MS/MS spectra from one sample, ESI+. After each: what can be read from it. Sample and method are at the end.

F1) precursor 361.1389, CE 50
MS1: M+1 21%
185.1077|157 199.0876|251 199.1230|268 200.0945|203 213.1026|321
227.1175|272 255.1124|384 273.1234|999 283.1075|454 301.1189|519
C18H21N2O6+; most likely C18H20N2O6 as [M+H]+. No structure assigned. Retention time: 1.6 min.
Fragment ions: 301.1189 C16H17N2O4+ (C2H4O2 lost) | 283.1075 C16H15N2O3+ (C2H6O3 lost) | 273.1234 C15H17N2O3+ (C3H4O3 lost) | 255.1124 C15H15N2O2+ | 227.1175 C14H15N2O+ | 213.1026 C13H13N2O+ | 200.0945 C12H12N2O+• | 199.1230 C13H15N2+ | 185.1077 C12H13N2+
Chance of each structure for C18H20N2O6 [M+H]+: CC1=C(CCC(=O)O)C(=Cc2[nH]c(C=O)c(C)c2CCC(=O)O)NC1=O (in silico), p=9% | Cc1c(-c2[nH]c(C=O)c(CCC(=O)O)c2C)[nH]c(C=O)c1CCC(=O)O (in silico), p=3% | Cc1c(C=O)[nH]c(-c2[nH]c(C=O)c(C)c2CCC(=O)O)c1CCC(=O)O (in silico), p=3% | not listed, p=85%

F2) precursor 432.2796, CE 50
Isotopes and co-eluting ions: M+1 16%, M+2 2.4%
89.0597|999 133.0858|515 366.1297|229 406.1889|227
The ion is C18H42NO10+. Retention time: 0.9 min.
Fragment ions: 133.0858 C6H13O3+ | 89.0597 C4H9O2+

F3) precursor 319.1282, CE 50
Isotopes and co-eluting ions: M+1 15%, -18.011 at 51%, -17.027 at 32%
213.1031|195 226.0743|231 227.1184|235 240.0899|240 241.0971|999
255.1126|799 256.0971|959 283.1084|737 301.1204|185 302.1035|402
C16H19N2O5+; most likely C16H18N2O5 as [M+H]+. No structure assigned. Retention time: 1.6 min.
Fragment ions: 283.1084 C16H15N2O3+ (2 H2O lost) | 256.0971 C15H14NO3+ (CH5NO2 lost) | 255.1126 C15H15N2O2+ (CH2O2 + H2O lost) | 241.0971 C14H13N2O2+ (C2H6O3 lost) | 240.0899 C14H12N2O2+• | 227.1184 C14H15N2O+ (C2H4O4 lost) | 226.0743 C13H10N2O2+•
Chance of each structure for C16H18N2O5 [M+H]+: C=CC1=C(C)C(=O)NC1=CC1(O)NC(=O)C(CCC(=O)O)=C1C, p=16% | C=CC1=C(C)C(=O)NC1(O)C=C1NC(=O)C(CCC(=O)O)=C1C, p=15% | C=CC1=C(C)C(O)(C=C2NC(=O)C(CCC(=O)O)=C2C)NC1=O, p=12% | C=CC1=C(C)C(=CC2(O)NC(=O)C(CCC(=O)O)=C2C)NC1=O, p=12% | not listed, p=45%

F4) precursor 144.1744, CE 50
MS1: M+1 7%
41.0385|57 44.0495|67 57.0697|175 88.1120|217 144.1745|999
The ion is C9H22N+. Likely class: Organonitrogen compounds. Retention time: 0.9 min.
Fragment ions: 144.1745 C9H22N+ precursor | 88.1120 C5H14N+ (C4H8 lost) | 57.0697 C4H9+ (C5H13N lost) | 44.0495 C2H6N+ | 41.0385 C3H5+
Chance of each structure for C9H21N [M+H]+: N-butyl-N-methylbutan-1-amine, CCCCN(C)CCCC, p=15% | not listed, p=85%

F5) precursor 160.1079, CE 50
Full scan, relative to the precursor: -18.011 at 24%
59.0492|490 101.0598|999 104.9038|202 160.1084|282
C6H14N3O2+; most likely C6H13N3O2 as [M+H]+. No structure assigned. Retention time: 2.1 min.
Fragment ions: 160.1084 C6H14N3O2+ precursor | 101.0598 C5H9O2+ (CH5N3 lost) | 59.0492 C3H7O+
Chance of each structure for C6H13N3O2 [M+H]+: delta-guanidinovaleric acid, N=C(N)NCCCCC(=O)O, p=30% | Guanidinobutyric acid methyl ester, COC(=O)CCCNC(=N)N, p=7% | 3-(diaminomethylideneamino)propyl acetate, CC(=O)OCCCNC(=N)N (in silico), p=3% | not listed, p=60%

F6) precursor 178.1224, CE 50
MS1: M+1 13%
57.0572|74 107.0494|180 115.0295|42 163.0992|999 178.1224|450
The ion is C11H16NO+. Retention time: 1.6 min.
Fragment ions: 178.1224 C11H16NO+ precursor | 163.0992 C10H13NO+• | 107.0494 C7H7O+ (C4H9N lost)

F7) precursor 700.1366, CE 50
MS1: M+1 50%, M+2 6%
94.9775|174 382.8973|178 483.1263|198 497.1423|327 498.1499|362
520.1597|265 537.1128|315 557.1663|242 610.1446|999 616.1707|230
Formula C26H29ClF3N3O14 ([M+H]+), rings plus double bonds: 12. No structure assigned. Retention time: 1.6 min.
Fragment ions: 616.1707 C26H30F2N2O13+• | 557.1663 C25H30FO13+ | 94.9775 CFO4+

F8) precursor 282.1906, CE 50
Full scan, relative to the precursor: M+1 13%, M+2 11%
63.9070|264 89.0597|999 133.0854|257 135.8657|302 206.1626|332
The ion is C12H28NO6+. Retention time: 0.9 min.
Fragment ions: 133.0854 C6H13O3+ | 89.0597 C4H9O2+

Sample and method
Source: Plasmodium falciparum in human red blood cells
Instrument: Thermo Orbitrap Exploris 240
Health: infected
Material: red blood cells
Strain: PfD7-GFP
Time: 8 h
Dose: 41 µM
Run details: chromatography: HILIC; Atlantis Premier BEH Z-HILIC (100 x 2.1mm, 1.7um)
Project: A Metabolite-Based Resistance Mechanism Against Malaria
